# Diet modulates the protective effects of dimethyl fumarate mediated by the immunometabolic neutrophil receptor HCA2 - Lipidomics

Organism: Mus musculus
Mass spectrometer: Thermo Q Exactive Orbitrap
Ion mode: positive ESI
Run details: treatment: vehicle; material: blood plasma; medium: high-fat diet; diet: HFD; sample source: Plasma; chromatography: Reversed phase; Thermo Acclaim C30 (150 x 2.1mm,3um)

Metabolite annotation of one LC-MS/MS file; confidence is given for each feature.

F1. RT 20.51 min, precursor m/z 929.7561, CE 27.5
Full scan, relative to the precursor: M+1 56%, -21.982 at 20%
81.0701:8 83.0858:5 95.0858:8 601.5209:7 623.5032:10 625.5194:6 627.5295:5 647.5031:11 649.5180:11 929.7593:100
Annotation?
Ion formula probably C59H102NaO6+.
Assigned peaks: 81.0701: C6H9+ | 83.0858: C6H11+ | 95.0858: C7H11+ | 627.5295: C39H72NaO4+ | 929.7593: precursor

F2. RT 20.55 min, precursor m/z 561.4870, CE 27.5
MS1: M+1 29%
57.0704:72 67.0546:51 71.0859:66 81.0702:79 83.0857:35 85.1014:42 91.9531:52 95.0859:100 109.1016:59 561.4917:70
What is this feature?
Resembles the [M+H-H2O]+ spectrum of DG 34:1 (m/z 577.5190); the precursor differs by -CH4. 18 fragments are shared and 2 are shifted. Ion formula C36H65O4+. Treat the relationship as a lead only.
Assigned peaks: 57.0704: C4H9+ | 67.0546: C5H7+ | 71.0859: C5H11+ | 81.0702: C6H9+ | 83.0857: C6H11+ | 85.1014: C6H13+ | 95.0859: C7H11+ | 109.1016: C8H13+ | 561.4917: precursor

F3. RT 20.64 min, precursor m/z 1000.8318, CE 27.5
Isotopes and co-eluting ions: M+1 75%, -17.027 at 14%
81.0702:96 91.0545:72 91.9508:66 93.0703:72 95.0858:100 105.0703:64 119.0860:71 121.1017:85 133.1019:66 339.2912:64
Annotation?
Ion formula C65H110NO6+; adduct and structure open. Class: Glycerolipids.
Assigned peaks: 81.0702: C6H9+ | 91.0545: C7H7+ | 93.0703: C7H9+ | 95.0858: C7H11+ | 105.0703: C8H9+ | 119.0860: C9H11+ | 121.1017: C9H13+ | 133.1019: C10H13+ | 339.2912: C21H39O3+

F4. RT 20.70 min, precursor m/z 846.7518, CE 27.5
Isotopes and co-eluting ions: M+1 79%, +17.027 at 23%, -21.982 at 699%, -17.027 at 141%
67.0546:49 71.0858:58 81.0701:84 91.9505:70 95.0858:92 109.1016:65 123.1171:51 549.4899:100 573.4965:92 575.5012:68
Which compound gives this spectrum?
Ion formula C53H100NO6+; adduct and structure open. Class: Glycerolipids.
Assigned peaks: 67.0546: C5H7+ | 71.0858: C5H11+ | 81.0701: C6H9+ | 95.0858: C7H11+ | 109.1016: C8H13+ | 123.1171: C9H15+ | 549.4899: C35H65O4+ | 575.5012: C37H67O4+

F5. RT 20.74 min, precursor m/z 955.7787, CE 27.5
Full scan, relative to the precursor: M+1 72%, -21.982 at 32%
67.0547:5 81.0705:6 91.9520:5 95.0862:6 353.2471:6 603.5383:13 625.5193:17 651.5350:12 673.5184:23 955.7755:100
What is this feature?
Ion formula probably C61H104NaO6+.
Assigned peaks: 67.0547: C5H7+ | 81.0705: C6H9+ | 95.0862: C7H11+ | 955.7755: precursor

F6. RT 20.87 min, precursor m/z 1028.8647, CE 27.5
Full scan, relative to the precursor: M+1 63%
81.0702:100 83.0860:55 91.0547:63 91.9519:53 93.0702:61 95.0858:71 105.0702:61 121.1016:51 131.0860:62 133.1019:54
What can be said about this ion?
Ion formula C67H114NO6+; adduct and structure open. Class: Glycerolipids.
Assigned peaks: 81.0702: C6H9+ | 83.0860: C6H11+ | 91.0547: C7H7+ | 93.0702: C7H9+ | 95.0858: C7H11+ | 105.0702: C8H9+ | 121.1016: C9H13+ | 131.0860: C10H11+ | 133.1019: C10H13+

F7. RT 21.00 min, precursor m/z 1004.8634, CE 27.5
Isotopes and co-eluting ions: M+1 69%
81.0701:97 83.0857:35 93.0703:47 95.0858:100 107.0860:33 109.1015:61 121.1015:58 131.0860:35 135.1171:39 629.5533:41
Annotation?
Ion formula C65H114NO6+; adduct and structure open. Class: Glycerolipids.
Assigned peaks: 81.0701: C6H9+ | 83.0857: C6H11+ | 93.0703: C7H9+ | 95.0858: C7H11+ | 107.0860: C8H11+ | 109.1015: C8H13+ | 121.1015: C9H13+ | 131.0860: C10H11+ | 135.1171: C10H15+ | 629.5533: C41H73O4+

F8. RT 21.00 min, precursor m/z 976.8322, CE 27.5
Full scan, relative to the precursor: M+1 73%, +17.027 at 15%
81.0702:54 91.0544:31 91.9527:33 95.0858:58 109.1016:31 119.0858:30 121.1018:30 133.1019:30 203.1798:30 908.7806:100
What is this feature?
Ion formula C63H110NO6+; adduct and structure open. Class: Glycerolipids.
Assigned peaks: 81.0702: C6H9+ | 91.0544: C7H7+ | 95.0858: C7H11+ | 109.1016: C8H13+ | 119.0858: C9H11+ | 121.1018: C9H13+ | 133.1019: C10H13+ | 203.1798: C15H23+ | 908.7806: C59H104O6+•

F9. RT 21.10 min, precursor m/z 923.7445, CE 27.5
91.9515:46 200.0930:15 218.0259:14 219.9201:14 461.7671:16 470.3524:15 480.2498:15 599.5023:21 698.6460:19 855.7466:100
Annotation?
Ion formula probably C57H104KO6+.
Assigned peaks: 599.5023: C39H67O4+ | 855.7466: C55H99O6+ loss of C2H5K

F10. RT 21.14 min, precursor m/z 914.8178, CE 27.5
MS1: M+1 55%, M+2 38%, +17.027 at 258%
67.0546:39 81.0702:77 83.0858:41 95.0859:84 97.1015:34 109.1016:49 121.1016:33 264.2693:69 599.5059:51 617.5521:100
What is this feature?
Ion formula C58H108NO6+; adduct and structure open. Class: Glycerolipids.
Assigned peaks: 67.0546: C5H7+ | 81.0702: C6H9+ | 83.0858: C6H11+ | 95.0859: C7H11+ | 97.1015: C7H13+ | 109.1016: C8H13+ | 121.1016: C9H13+ | 264.2693: C18H34N+ | 599.5059: C39H67O4+ | 617.5521: C40H73O4+

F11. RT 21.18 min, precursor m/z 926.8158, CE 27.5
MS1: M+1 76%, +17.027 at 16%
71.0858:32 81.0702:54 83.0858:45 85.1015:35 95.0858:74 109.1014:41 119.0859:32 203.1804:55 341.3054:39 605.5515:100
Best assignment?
Ion formula C59H108NO6+; adduct and structure open. Class: Glycerolipids.
Assigned peaks: 71.0858: C5H11+ | 81.0702: C6H9+ | 83.0858: C6H11+ | 85.1015: C6H13+ | 95.0858: C7H11+ | 109.1014: C8H13+ | 119.0859: C9H11+ | 203.1804: C15H23+ | 341.3054: C21H41O3+ | 605.5515: C39H73O4+

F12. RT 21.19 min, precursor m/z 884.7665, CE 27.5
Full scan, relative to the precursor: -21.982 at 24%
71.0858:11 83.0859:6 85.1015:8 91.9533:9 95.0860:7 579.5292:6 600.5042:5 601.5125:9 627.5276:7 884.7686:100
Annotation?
Ion formula C54H103NNaO6+; adduct and structure open. Another ion of the same compound would help confirm this.
Assigned peaks: 71.0858: C5H11+ | 83.0859: C6H11+ | 85.1015: C6H13+ | 95.0860: C7H11+ | 884.7686: precursor

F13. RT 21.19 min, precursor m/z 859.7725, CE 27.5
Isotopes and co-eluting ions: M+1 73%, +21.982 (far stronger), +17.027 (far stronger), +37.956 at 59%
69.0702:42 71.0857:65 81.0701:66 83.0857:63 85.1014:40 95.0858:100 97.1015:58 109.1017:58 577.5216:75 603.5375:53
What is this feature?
C55H103O6+; most likely C55H102O6 as [M+H]+. No structure assigned. Class: Glycerolipids.
Assigned peaks: 69.0702: C5H9+ | 71.0857: C5H11+ | 81.0701: C6H9+ | 83.0857: C6H11+ | 85.1014: C6H13+ | 95.0858: C7H11+ | 97.1015: C7H13+ | 109.1017: C8H13+ | 577.5216: C37H69O4+ | 603.5375: C39H71O4+

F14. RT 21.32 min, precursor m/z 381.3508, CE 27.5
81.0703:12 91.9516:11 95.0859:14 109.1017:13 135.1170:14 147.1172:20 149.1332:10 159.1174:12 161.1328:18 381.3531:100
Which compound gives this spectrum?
Ion formula C28H45+; adduct and structure open. Class: Steroids and steroid derivatives.
Assigned peaks: 81.0703: C6H9+ | 95.0859: C7H11+ | 109.1017: C8H13+ | 135.1170: C10H15+ | 147.1172: C11H15+ | 149.1332: C11H17+ | 159.1174: C12H15+ | 161.1328: C12H17+ | 381.3531: precursor
Ranked candidates: 24-Methylenecholesterol, C=C(CCC(C)C1CCC2C3CC=C4CC(O)CCC4(C)C3CCC12C)C(C)C as [M+H-H2O]+ 0.07 | CC(CC1=CCCCC1)C1CCC2C3CC=C4CCCCC4(C)C3CCC12C as [M+H]+ 0.04 | CC(C=CC(C)C(C)C)=C1CCC2C3CC=C4CCCCC4(C)C3CCC12C as [M+H]+ 0.03 | CCC(C)(O)CCCC(C)C1CCC2C3CC=C4CC(O)CCC4(C)C3CCC12C as [M+H-2H2O]+ 0.03 | something else 0.83

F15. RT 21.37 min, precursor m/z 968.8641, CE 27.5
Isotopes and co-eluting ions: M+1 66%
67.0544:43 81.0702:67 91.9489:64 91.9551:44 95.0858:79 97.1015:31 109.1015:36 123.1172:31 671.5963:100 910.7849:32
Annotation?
Ion formula C62H114NO6+; adduct and structure open. Class: Glycerolipids.
Assigned peaks: 67.0544: C5H7+ | 81.0702: C6H9+ | 95.0858: C7H11+ | 97.1015: C7H13+ | 109.1015: C8H13+ | 123.1172: C9H15+ | 671.5963: C44H79O4+ | 910.7849: C58H104NO6+ loss of C4H10

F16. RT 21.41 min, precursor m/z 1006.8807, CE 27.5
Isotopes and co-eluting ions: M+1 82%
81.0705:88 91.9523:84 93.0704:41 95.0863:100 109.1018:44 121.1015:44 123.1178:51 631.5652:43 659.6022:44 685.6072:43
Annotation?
Ion formula C65H116NO6+; adduct and structure open. Class: Glycerolipids.
Assigned peaks: 81.0705: C6H9+ | 93.0704: C7H9+ | 95.0863: C7H11+ | 109.1018: C8H13+ | 121.1015: C9H13+ | 123.1178: C9H15+ | 631.5652: C41H75O4+ | 685.6072: C44H79NO4+•

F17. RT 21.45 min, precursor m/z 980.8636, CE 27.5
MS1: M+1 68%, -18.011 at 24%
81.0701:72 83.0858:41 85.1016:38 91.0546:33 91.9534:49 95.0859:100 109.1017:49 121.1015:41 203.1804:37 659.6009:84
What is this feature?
Ion formula probably C63H114NO6+.
Assigned peaks: 81.0701: C6H9+ | 83.0858: C6H11+ | 85.1016: C6H13+ | 91.0546: C7H7+ | 95.0859: C7H11+ | 109.1017: C8H13+ | 121.1015: C9H13+ | 203.1804: C15H23+ | 659.6009: C43H79O4+

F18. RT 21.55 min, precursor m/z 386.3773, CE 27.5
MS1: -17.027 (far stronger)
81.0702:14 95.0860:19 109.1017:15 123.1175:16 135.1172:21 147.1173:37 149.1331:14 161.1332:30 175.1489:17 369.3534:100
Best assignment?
Ion formula C27H48N+; adduct and structure open. Class: Steroids and steroid derivatives.
Assigned peaks: 81.0702: C6H9+ | 95.0860: C7H11+ | 109.1017: C8H13+ | 123.1175: C9H15+ | 135.1172: C10H15+ | 147.1173: C11H15+ | 149.1331: C11H17+ | 161.1332: C12H17+ | 175.1489: C13H19+ | 369.3534: C27H45+ loss of NH3

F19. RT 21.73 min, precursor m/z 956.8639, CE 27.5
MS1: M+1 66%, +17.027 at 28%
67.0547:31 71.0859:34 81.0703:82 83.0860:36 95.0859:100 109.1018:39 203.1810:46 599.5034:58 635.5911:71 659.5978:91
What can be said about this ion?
Ion formula C61H114NO6+; adduct and structure open. Class: Glycerolipids.
Assigned peaks: 67.0547: C5H7+ | 71.0859: C5H11+ | 81.0703: C6H9+ | 83.0860: C6H11+ | 95.0859: C7H11+ | 109.1018: C8H13+ | 203.1810: C15H23+ | 599.5034: C39H67O4+ | 659.5978: C43H79O4+

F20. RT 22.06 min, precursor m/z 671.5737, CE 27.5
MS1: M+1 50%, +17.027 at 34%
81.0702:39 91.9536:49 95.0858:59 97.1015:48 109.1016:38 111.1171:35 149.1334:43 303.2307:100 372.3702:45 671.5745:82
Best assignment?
Lipid CE 18:2 (C45H76O2, [M+Na]+); chains and positions are not fixed. Another ion of the same compound would help confirm this.
Assigned peaks: 81.0702: C6H9+ | 95.0858: C7H11+ | 97.1015: C7H13+ | 109.1016: C8H13+ | 111.1171: C8H15+ | 149.1334: C11H17+ | 671.5745: precursor

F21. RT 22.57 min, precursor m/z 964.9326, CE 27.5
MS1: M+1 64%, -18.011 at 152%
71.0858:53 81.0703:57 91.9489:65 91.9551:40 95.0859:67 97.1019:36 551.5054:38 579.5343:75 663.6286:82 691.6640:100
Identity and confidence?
Ion formula C61H122NO6+; adduct and structure open. Class: Glycerolipids.
Assigned peaks: 71.0858: C5H11+ | 81.0703: C6H9+ | 95.0859: C7H11+ | 97.1019: C7H13+ | 551.5054: C35H67O4+ | 579.5343: C37H71O4+ | 663.6286: C43H83O4+ | 691.6640: C45H87O4+

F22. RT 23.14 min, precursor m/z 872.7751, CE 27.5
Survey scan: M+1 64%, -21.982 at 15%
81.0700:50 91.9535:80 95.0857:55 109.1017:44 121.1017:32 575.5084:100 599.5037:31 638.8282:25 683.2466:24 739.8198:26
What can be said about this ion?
[M+NH4]+ of TG 52:4, C55H98O6 (rule-based lipid annotation).
Assigned peaks: 81.0700: C6H9+ | 95.0857: C7H11+ | 109.1017: C8H13+ | 121.1017: C9H13+ | 575.5084: C37H67O4+ | 599.5037: C39H67O4+
